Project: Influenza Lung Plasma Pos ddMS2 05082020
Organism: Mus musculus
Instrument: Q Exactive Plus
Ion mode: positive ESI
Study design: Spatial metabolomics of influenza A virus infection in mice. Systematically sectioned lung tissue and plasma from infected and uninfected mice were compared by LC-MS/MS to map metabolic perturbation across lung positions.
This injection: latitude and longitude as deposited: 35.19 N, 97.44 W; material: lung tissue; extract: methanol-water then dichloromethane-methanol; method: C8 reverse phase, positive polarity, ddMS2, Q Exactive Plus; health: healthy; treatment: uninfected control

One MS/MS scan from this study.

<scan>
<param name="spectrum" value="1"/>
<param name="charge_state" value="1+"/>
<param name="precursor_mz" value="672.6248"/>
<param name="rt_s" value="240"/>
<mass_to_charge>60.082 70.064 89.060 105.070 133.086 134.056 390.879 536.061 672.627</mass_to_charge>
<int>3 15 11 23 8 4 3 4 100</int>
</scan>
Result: Lipid Cer 42:1;O2 (C42H83NO3, [M+Na]+); chains and positions are not fixed. This ion alone may not settle the call.
Annotated peaks: m/z 672.627 C42H83NNaO3+ (precursor); m/z 105.070 C8H9+; m/z 60.082 C3H10N+
